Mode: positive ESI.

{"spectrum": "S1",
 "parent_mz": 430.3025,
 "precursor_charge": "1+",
 "msms": [[430.3043,14,"precursor"],[180.1020,14,"C10H14NO2+"],[171.1129,11,"C8H15N2O2+"],[143.1180,13,"C7H15N2O+"],[129.1023,65,"C6H13N2O+"],[86.0965,100,"C5H12N+"],[84.0809,53,"C5H10N+"],[84.0445,14,"C4H6NO+"],[72.0811,47,"C4H10N+"],[70.0654,32,"C4H8N+"]]}
Result: Ion C20H40N5O5+, likely [M+H]+ of C20H39N5O5; structure open. tR 89 s.

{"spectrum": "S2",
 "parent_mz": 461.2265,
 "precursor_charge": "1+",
 "msms": [[231.0975,16,"C9H15N2O5+"],[229.1183,17,"C10H17N2O4+"],[213.1233,16,"C10H17N2O3+"],[213.0872,12,"C9H13N2O4+"],[129.1022,14,"C6H13N2O+"],[120.0656,16,"C4H10NO3+"],[89.0597,15,"C4H9O2+"],[86.0965,34,"C5H12N+"],[84.0809,12,"C5H10N+"],[72.0810,100,"C4H10N+"]]}
Result: The ion is C19H33N4O9+. tR 91 s.

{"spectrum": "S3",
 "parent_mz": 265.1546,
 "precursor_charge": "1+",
 "msms": [[265.1550,3,"precursor"],[166.0864,15,"C9H12NO2+ (piece *NC(Cc1ccccc1)C(=O)O)"],[120.0808,10,"C8H10N+ phenylalanine immonium"],[86.0965,3,"C5H12N+"],[72.0811,100,"C4H10N+ valine immonium"],[70.0654,2,"C4H8N+"],[55.0547,5,"C4H7+"]]}
Result: [M+H]+ of Valylphenylalanine (C14H20N2O3); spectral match. CC(C)C(N)C(=O)NC(Cc1ccccc1)C(=O)O. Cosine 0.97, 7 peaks. tR 96 s.

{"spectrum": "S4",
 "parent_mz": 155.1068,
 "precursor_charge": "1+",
 "msms": [[137.0961,10,"C9H13O+ loss of H2O"],[119.0855,7,"C9H11+ loss of 2 H2O"],[109.1012,58,"C8H13+ loss of CH2O2"],[99.0440,53,"C5H7O2+ loss of C4H8"],[95.0855,100,"C7H11+ loss of C2H4O2"],[93.0699,10,"C7H9+ loss of C2H6O2"],[81.0700,8,"C6H9+ loss of C3H6O2"],[71.0494,21,"C4H7O+ loss of C5H8O"],[69.0701,7,"C5H9+ loss of C4H6O2"],[67.0545,30,"C5H7+ loss of C4H8O2"]]}
Result: The ion is C9H15O2+. tR 97 s.

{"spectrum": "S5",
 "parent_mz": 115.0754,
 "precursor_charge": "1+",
 "msms": [[115.0753,15,"precursor"],[97.0648,30,"C6H9O+ loss of H2O"],[85.0285,3],[73.0650,17,"C4H9O+ loss of C2H2O"],[72.0281,4],[71.0293,16],[70.0735,3],[69.0702,100,"C5H9+ loss of CH2O2"],[58.0292,2],[55.0547,3]]}
Result: The ion is C6H11O2+. tR 98 s.

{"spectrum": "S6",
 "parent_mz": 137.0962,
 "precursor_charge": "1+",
 "msms": [[137.0961,49,"precursor"],[119.0855,21,"C9H11+ loss of H2O"],[109.1012,83,"C8H13+ loss of CO"],[109.0648,17,"C7H9O+ loss of C2H4"],[95.0855,100,"C7H11+ loss of C2H2O"],[95.0491,15,"C6H7O+ loss of C3H6"],[93.0699,23,"C7H9+ loss of C2H4O"],[91.0542,19,"C7H7+ loss of C2H6O"],[81.0700,42,"C6H9+ loss of C3H4O"],[67.0546,97,"C5H7+ loss of C4H6O"]]}
Result: The ion is C9H13O+. tR 98 s.

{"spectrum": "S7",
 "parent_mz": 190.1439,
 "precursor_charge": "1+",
 "msms": [[155.1067,15,"C9H15O2+ loss of H2O + NH3"],[137.0961,6,"C9H13O+ loss of 2 H2O + NH3"],[117.0546,17,"C5H9O3+ loss of C4H11N"],[115.0753,50,"C6H11O2+ loss of C3H9NO"],[109.1012,5,"C8H13+ loss of CH7NO3"],[99.0440,100,"C5H7O2+ loss of C4H13NO"],[97.0648,11,"C6H9O+ loss of C3H11NO2"],[95.0855,4,"C7H11+ loss of C2H9NO3"],[69.0702,6,"C5H9+"],[59.0496,3]]}
Result: The ion is C9H20NO3+. tR 98 s.

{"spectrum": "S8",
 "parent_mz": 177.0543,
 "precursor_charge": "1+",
 "msms": [[177.0545,100,"precursor"],[149.0597,60,"C9H9O2+ loss of CO"],[148.0968,6],[133.0647,5,"C9H9O+ loss of CO2"],[131.0491,13,"C9H7O+ loss of CH2O2"],[128.9508,4],[121.0643,5,"C8H9O+ loss of C2O2"],[121.0284,79,"C7H5O2+ loss of C3H4O"],[89.0597,7],[87.0441,12]]}
Result: The ion is C10H9O3+. tR 99 s.
Possible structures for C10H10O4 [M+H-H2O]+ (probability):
- 4-(4-hydroxyphenyl)-4-oxobutanoic acid, O=C(O)CCC(=O)c1ccc(O)cc1, p=16%
- something else, p=84%

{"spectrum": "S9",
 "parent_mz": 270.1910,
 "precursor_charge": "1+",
 "msms": [[253.1644,53,"C11H25O6+ loss of NH3"],[253.1067,5],[177.1122,8,"C8H17O4+ loss of C3H11NO2"],[147.1016,28,"C7H15O3+ (piece *CCOCCOCCOC)"],[133.0859,42],[103.0754,100,"C5H11O2+ (piece *CCOCCOC)"],[89.0597,72,"C4H9O2+"],[86.0965,4],[70.0654,3],[59.0496,84,"C3H7O+"]]}
Result: Best structure, with high confidence: 2,5,8,11,14-Pentaoxahexadecan-16-ol, COCCOCCOCCOCCOCCO (C11H24O6, [M+NH4]+). Class: Organooxygen compounds. tR 99 s.
Possible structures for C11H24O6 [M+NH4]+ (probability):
- 2,5,8,11,14-Pentaoxahexadecan-16-ol, COCCOCCOCCOCCOCCO, p=91%
- something else, p=9%

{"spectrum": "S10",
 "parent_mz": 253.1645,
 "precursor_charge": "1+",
 "msms": [[253.1627,7,"precursor"],[147.1016,12,"C7H15O3+"],[133.0859,29],[103.0754,85,"C5H11O2+"],[99.0441,6,"C5H7O2+"],[89.0597,72,"C4H9O2+"],[87.0441,9,"C4H7O2+"],[86.0965,5],[80.9480,13],[59.0496,100,"C3H7O+"]]}
Result: The ion is C11H25O6+. May be an in-source fragment of S9. tR 100 s.

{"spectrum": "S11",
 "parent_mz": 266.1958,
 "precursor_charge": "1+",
 "msms": [[177.1121,20,"C8H17O4+ loss of C4H11NO"],[151.0966,99,"C6H15O4+"],[133.0859,25],[129.1023,12],[117.0546,50,"C5H9O3+"],[89.0597,100,"C4H9O2+"],[86.0965,43],[84.0809,18],[72.0810,36],[59.0496,12,"C3H7O+"]]}
Result: The ion is C12H28NO5+. tR 102 s.

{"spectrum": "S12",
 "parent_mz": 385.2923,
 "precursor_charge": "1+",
 "msms": [[385.2935,46,"precursor"],[367.2817,97,"C18H35N6O2+ loss of H2O"],[199.1804,29,"C11H23N2O+"],[141.1134,24,"C6H13N4+"],[102.0914,57,"C5H12NO+"],[99.0917,90,"C5H11N2+"],[89.0598,30],[87.0441,66,"C4H7O2+"],[86.0965,100,"C5H12N+"],[70.0654,32,"C4H8N+"]]}
Result: Ion C18H37N6O3+, likely [M+H]+ of C18H36N6O3; structure open. Class: Carboxylic acids and derivatives. tR 102 s.
Possible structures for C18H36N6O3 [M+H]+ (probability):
- CC(C)CC(N)C(=O)NC(CC(C)C)C(=O)NC(C=O)CCCN=C(N)N, p=17%
- CCC(C)C(NC(=O)C(N)CC(C)C)C(=O)NC(C=O)CCCN=C(N)N, p=3%
- something else, p=80%

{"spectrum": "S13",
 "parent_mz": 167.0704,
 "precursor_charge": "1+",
 "msms": [[167.0703,16,"precursor"],[135.0440,15,"C8H7O2+ loss of CH4O"],[127.0391,5,"C6H7O3+ loss of C3H4"],[125.0597,77,"C7H9O2+ loss of C2H2O"],[109.0284,16,"C6H5O2+ loss of C3H6O"],[107.0491,100,"C7H7O+ loss of C2H4O2"],[102.9702,10],[93.0335,9,"C6H5O+ loss of C3H6O2"],[84.9598,47],[79.0544,39,"C6H7+ loss of C3H4O3"]]}
Result: The ion is C9H11O3+. tR 102 s.

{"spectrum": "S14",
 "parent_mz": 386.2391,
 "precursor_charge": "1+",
 "msms": [[133.0859,24],[131.0703,14,"C6H11O3+"],[129.1022,15],[103.0389,22,"C4H7O3+"],[99.0917,16],[89.0597,34,"C4H9O2+"],[87.0441,100,"C4H7O2+"],[86.0965,47],[72.0810,26],[70.0654,20]]}
Result: The ion is C16H36NO9+. tR 103 s.

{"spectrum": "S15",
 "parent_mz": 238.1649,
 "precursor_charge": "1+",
 "msms": [[221.1382,3],[195.1227,22,"C8H19O5+ loss of C2H5N"],[177.1121,25,"C8H17O4+ loss of C2H7NO"],[151.0965,7,"C6H15O4+ loss of C4H9NO"],[133.0859,25],[131.0703,5],[107.0703,4,"C4H11O3+"],[89.0597,100,"C4H9O2+"],[87.0441,5,"C4H7O2+"],[71.0494,4]]}
Result: The ion is C10H24NO5+. tR 103 s.

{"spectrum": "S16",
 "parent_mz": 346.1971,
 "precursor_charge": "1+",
 "msms": [[201.1235,14,"C9H17N2O3+"],[187.1077,21,"C8H15N2O3+"],[178.1156,19],[177.1124,16,"C8H17O4+"],[134.0893,60],[133.0859,100],[90.0630,19],[89.0598,57,"C4H9O2+"],[86.0965,36,"C5H12N+"],[72.0811,39,"C4H10N+"]]}
Result: Ion C15H28N3O6+, likely [M+H]+ of C15H27N3O6; structure open. tR 105 s.

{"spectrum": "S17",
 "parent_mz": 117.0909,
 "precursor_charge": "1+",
 "msms": [[117.0910,56,"precursor"],[99.0441,2],[90.0630,2],[89.0598,100,"C4H9O2+ loss of C2H4"],[85.0284,8],[73.0651,61,"C4H9O+ loss of C2H4O"],[73.0287,3],[71.0496,2],[69.0338,5,"C4H5O+ loss of C2H8O"],[55.0548,2]]}
Result: The ion is C6H13O2+. May be an in-source fragment. tR 106 s.

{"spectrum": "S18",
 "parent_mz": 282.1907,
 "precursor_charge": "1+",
 "msms": [[159.1017,12],[133.0860,34],[127.0753,10,"C7H11O2+"],[120.0808,23],[115.0754,100,"C6H11O2+"],[99.0440,97,"C5H7O2+"],[89.0597,66,"C4H9O2+"],[87.0441,45,"C4H7O2+"],[86.0965,11],[73.0287,27,"C3H5O2+"]]}
Result: The ion is C12H28NO6+. tR 110 s.

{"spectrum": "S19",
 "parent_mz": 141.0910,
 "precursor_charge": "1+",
 "msms": [[123.0803,12,"C8H11O+ loss of H2O"],[100.0242,4],[99.0804,8,"C6H11O+ loss of C2H2O"],[95.0855,68,"C7H11+ loss of CH2O2"],[93.0699,4],[81.0700,100,"C6H9+ loss of C2H4O2"],[79.0544,8,"C6H7+ loss of C2H6O2"],[67.0546,13,"C5H7+ loss of C3H6O2"],[57.0339,3],[55.0547,4,"C4H7+ loss of C4H6O2"]]}
Result: The ion is C8H13O2+. tR 110 s.

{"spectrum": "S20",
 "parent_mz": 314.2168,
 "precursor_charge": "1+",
 "msms": [[297.1901,40,"C13H29O7+ loss of NH3"],[177.1123,12],[147.1015,28,"C7H15O3+"],[133.0859,46],[103.0754,100,"C5H11O2+"],[89.0598,74,"C4H9O2+"],[86.0965,26],[72.0811,10],[70.0654,16],[59.0496,73,"C3H7O+"]]}
Result: The ion is C13H32NO7+. tR 110 s.

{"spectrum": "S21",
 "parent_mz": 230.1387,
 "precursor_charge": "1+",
 "msms": [[230.1380,5,"precursor"],[213.1122,55,"C11H17O4+ loss of NH3"],[195.1016,100,"C11H15O3+ loss of H2O + NH3"],[177.0910,26,"C11H13O2+ loss of 2 H2O + NH3"],[149.0962,15,"C10H13O+ loss of CH7NO3"],[135.0804,6,"C9H11O+ loss of C2H9NO3"],[99.0440,55,"C5H7O2+"],[97.0648,27,"C6H9O+"],[93.0700,7,"C7H9+"],[70.0654,8]]}
Result: The ion is C11H20NO4+. tR 113 s.

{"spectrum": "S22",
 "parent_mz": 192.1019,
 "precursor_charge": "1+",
 "msms": [[192.1018,100,"precursor"],[161.0597,12,"C10H9O2+ loss of CH5N"],[135.0804,12,"C9H11O+ loss of C2H3NO"],[133.0648,37,"C9H9O+ loss of C2H5NO"],[128.0192,13],[107.0491,75,"C7H7O+ loss of C4H7NO"],[98.0600,50,"C5H8NO+ loss of C6H6O"],[86.0965,12],[86.0601,19,"C4H8NO+"],[58.0292,15,"C2H4NO+"]]}
Result: The ion is C11H14NO2+. tR 115 s.

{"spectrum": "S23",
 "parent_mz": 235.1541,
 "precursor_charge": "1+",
 "msms": [[213.0434,18],[195.0327,6],[151.0965,16,"C6H15O4+ loss of C5H8O"],[133.0859,23],[129.0910,100,"C7H13O2+"],[109.0284,9,"C6H5O2+"],[89.0597,38,"C4H9O2+"],[87.0441,7,"C4H7O2+"],[85.0649,17,"C5H9O+"],[57.0703,18,"C4H9+"]]}
Result: Ion C11H23O5+, likely [M+H]+ of C11H22O5; structure open. Class: Organooxygen compounds. tR 116 s.
Possible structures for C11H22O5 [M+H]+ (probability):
- CC(C)CC(=O)OCCOCCOCCO (in silico), p=5%
- 2-[2-(2-hydroxyethoxy)ethoxy]ethyl 2-methylbutanoate, CCC(C)C(=O)OCCOCCOCCO, p=5%
- 2-[2-(2-hydroxyethoxy)ethoxy]ethyl pentanoate, CCCCC(=O)OCCOCCOCCO, p=3%
- something else, p=87%

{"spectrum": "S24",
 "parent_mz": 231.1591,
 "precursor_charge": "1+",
 "msms": [[195.1379,29,"C12H19O2+ loss of 2 H2O"],[169.1223,37,"C10H17O2+ loss of C2H6O2"],[157.0860,100,"C8H13O3+ loss of C4H10O"],[155.1066,26,"C9H15O2+ loss of C3H8O2"],[151.1116,11,"C10H15O+ loss of C2H8O3"],[139.0753,46],[123.1167,43,"C9H15+"],[111.0804,90,"C7H11O+"],[109.1012,49,"C8H13+"],[93.0698,14,"C7H9+"]]}
Result: Ion C12H23O4+, likely [M+H]+ of C12H22O4; structure open. tR 117 s.

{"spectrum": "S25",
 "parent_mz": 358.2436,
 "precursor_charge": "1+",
 "msms": [[341.2169,28,"C15H33O8+ loss of NH3"],[177.1122,15,"C8H17O4+"],[147.1015,39,"C7H15O3+"],[133.0859,59],[103.0754,100,"C5H11O2+"],[89.0597,83,"C4H9O2+"],[86.0965,74],[72.0811,13],[70.0654,18],[59.0496,76,"C3H7O+"]]}
Result: The ion is C15H36NO8+. Class: Organooxygen compounds. tR 117 s.

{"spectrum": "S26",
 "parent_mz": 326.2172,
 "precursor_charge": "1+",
 "msms": [[177.1122,4],[159.1017,6,"C8H15O3+"],[133.0859,18],[116.0786,2],[115.0754,100,"C6H11O2+"],[99.0440,66,"C5H7O2+"],[89.0597,31,"C4H9O2+"],[87.0441,11,"C4H7O2+"],[86.0965,5],[73.0287,23,"C3H5O2+"]]}
Result: Ion C14H32NO7+, likely [M+NH4]+ of C14H28O7; structure open. tR 118 s.
Possible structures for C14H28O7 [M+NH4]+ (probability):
- CC(=O)CCOCCOCCOCCOCCOCCO, p=41%
- C=COCCOCCOCCOCCOCCOCCO, p=26%
- CCCC(=O)OCCOCCOCCOCCOCCO, p=3%
- something else, p=30%

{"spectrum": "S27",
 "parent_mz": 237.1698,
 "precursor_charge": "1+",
 "msms": [[195.1227,5,"C8H19O5+ loss of C3H6"],[147.1015,3],[135.1015,4,"C6H15O3+"],[133.0859,6],[131.1066,9,"C7H15O2+"],[89.0597,32,"C4H9O2+"],[87.0805,3],[87.0441,4,"C4H7O2+"],[73.0650,100,"C4H9O+"],[59.0496,5,"C3H7O+"]]}
Result: The ion is C11H25O5+. Class: Organooxygen compounds. tR 121 s.

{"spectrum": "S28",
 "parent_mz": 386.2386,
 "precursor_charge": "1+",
 "msms": [[157.1336,8],[133.0859,18],[131.0703,8,"C6H11O3+"],[127.0754,19,"C7H11O2+"],[99.0441,11,"C5H7O2+"],[89.0598,25,"C4H9O2+"],[87.0442,100,"C4H7O2+"],[86.0965,27],[72.0810,7],[70.0654,9]]}
Result: The ion is C16H36NO9+. tR 123 s.

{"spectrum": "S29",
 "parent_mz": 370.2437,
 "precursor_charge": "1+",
 "msms": [[177.1121,5,"C8H17O4+"],[159.1016,8,"C8H15O3+"],[133.0858,24],[116.0786,3],[115.0753,100,"C6H11O2+"],[99.0440,52,"C5H7O2+"],[89.0597,39,"C4H9O2+"],[87.0441,10,"C4H7O2+"],[86.0965,3],[73.0286,23,"C3H5O2+"]]}
Result: Ion C16H36NO8+, likely [M+NH4]+ of C16H32O8; structure open. tR 124 s.

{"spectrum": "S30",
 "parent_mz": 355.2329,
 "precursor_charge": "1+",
 "msms": [[355.2338,11,"precursor"],[187.1328,13,"C10H19O3+"],[143.1067,21,"C8H15O2+"],[133.0859,71],[127.0753,12,"C7H11O2+"],[99.0804,57,"C6H11O+"],[89.0597,100,"C4H9O2+"],[87.0441,24,"C4H7O2+"],[81.0700,25,"C6H9+"],[73.0286,23,"C3H5O2+"]]}
Result: Ion C16H35O8+, likely [M+H]+ of C16H34O8; structure open. Class: Organooxygen compounds. tR 126 s.
Possible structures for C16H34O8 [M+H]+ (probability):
- CCC(CO)(COCCOCCO)COCCOCCOCCO (in silico), p=15%
- something else, p=85%

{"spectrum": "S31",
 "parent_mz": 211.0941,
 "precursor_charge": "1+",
 "msms": [[211.0941,100,"precursor"],[193.1223,3],[169.0472,83,"C6H10NaO4+ loss of C3H6"],[153.0522,16,"C6H10NaO3+ loss of C3H6O"],[151.1118,16],[151.0367,11,"C6H8NaO3+ loss of C3H8O"],[147.1168,6],[119.0855,4,"C9H11+ loss of H5NaO4"],[111.0052,3],[87.0442,3]]}
Result: Ion C9H16NaO4+, likely [M+Na]+ of C9H16O4; structure open. tR 126 s.

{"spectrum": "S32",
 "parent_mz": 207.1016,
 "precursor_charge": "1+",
 "msms": [[207.1015,40,"precursor"],[189.0909,17,"C12H13O2+ loss of H2O"],[161.0961,24,"C11H13O+ loss of CH2O2"],[147.0804,100,"C10H11O+ loss of C2H4O2"],[111.0440,45,"C6H7O2+ loss of C6H8O"],[107.0491,70,"C7H7O+"],[101.0597,21,"C5H9O2+"],[91.0542,24,"C7H7+"],[73.0650,44,"C4H9O+"],[59.0496,18,"C3H7O+"]]}
Result: The ion is C12H15O3+. tR 127 s.

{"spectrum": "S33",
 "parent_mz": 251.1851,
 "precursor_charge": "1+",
 "msms": [[233.1536,5],[177.0910,17],[149.0962,16,"C10H13O+"],[135.0804,5,"C9H11O+"],[117.0910,16,"C6H13O2+"],[107.0855,8,"C8H11+"],[87.0441,7,"C4H7O2+"],[83.0493,48,"C5H7O+"],[59.0496,100,"C3H7O+"],[57.0340,8,"C3H5O+"]]}
Result: Ion C12H27O5+, likely [M+H]+ of C12H26O5; structure open. Class: Organooxygen compounds. tR 130 s.
Possible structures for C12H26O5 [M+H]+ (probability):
- Tetrapropylene glycol, CC(O)COC(C)COC(C)COC(C)CO, p=33%
- CC(O)COCC(C)OC(C)COCC(C)O, p=7%
- CC(O)COC(C)COCC(C)OCC(C)O, p=4%
- CCC(O)OC(C)COCC(C)OC(O)CC, p=4%
- something else, p=52%

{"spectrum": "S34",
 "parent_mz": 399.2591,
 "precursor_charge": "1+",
 "msms": [[195.1226,8,"C8H19O5+"],[177.1121,11,"C8H17O4+"],[143.1068,10,"C8H15O2+"],[133.0859,48],[99.0804,40,"C6H11O+"],[99.0440,10,"C5H7O2+"],[89.0597,100,"C4H9O2+"],[87.0441,16,"C4H7O2+"],[81.0700,12,"C6H9+"],[73.0286,12,"C3H5O2+"]]}
Result: Ion C18H39O9+, likely [M+H]+ of C18H38O9; structure open. Class: Organooxygen compounds. tR 130 s.
Possible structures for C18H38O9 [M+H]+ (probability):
- CCC(CO)(COCCOCCOCCO)COCCOCCOCCO (in silico), p=8%
- CCC(COCCOCCO)(COCCOCCO)COCCOCCO, p=5%
- something else, p=87%

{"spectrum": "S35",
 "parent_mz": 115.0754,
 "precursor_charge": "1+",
 "msms": [[115.0754,100,"precursor"],[87.0078,2],[85.0285,3,"C4H5O2+ loss of C2H6"],[80.0346,4],[72.0281,6],[71.0494,39,"C4H7O+ loss of C2H4O"],[71.0294,25],[69.0702,2,"C5H9+ loss of CH2O2"],[69.0338,2,"C4H5O+ loss of C2H6O"],[58.0292,1]]}
Result: The ion is C6H11O2+. May be an in-source fragment. tR 131 s.

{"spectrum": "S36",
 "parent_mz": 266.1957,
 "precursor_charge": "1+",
 "msms": [[151.0965,64,"C6H15O4+"],[143.1067,48,"C8H15O2+"],[133.0859,49],[119.0855,42,"C9H11+"],[113.0233,47,"C5H5O3+"],[109.1012,32,"C8H13+"],[99.0804,43,"C6H11O+"],[97.0648,37,"C6H9O+"],[89.0598,100,"C4H9O2+"],[73.0287,81,"C3H5O2+"]]}
Result: Ion C12H28NO5+, likely [M+NH4]+ of C12H24O5; structure open. tR 132 s.

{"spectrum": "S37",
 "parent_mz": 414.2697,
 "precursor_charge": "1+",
 "msms": [[283.1747,25,"C12H27O7+"],[177.1122,28,"C8H17O4+"],[175.0966,5,"C8H15O4+"],[133.0859,57],[131.0703,5,"C6H11O3+"],[99.0440,15,"C5H7O2+"],[89.0597,100,"C4H9O2+"],[87.0441,18,"C4H7O2+"],[86.0965,8],[70.0654,3]]}
Result: Ion C18H40NO9+, likely [M+NH4]+ of C18H36O9; structure open. tR 134 s.

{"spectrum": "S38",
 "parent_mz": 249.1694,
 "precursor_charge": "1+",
 "msms": [[195.1227,24,"C8H19O5+ loss of C4H6"],[151.0966,17,"C6H15O4+ loss of C6H10O"],[143.1067,66,"C8H15O2+"],[133.0859,44],[89.0598,100,"C4H9O2+"],[87.0441,16,"C4H7O2+"],[81.0700,9,"C6H9+"],[73.0287,10],[71.0858,9],[55.0547,16,"C4H7+"]]}
Result: Level 3: related to the [M+H]+ ion of Tetraethyleneglycol monobutyl ether, CCCCOCCOCCOCCOCCO, with -H2 (-2.0157 Da). That gives C12H24O5 ([M+H]+). The formula is firmer than the structure. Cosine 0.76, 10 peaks. tR 137 s.

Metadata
Source given for the study: environmental samples
Instrument: Q Exactive
Preparation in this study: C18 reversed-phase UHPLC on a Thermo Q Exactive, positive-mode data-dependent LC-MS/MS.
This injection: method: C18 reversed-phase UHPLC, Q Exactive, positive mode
Dataset: EMP 500 Metabolomics
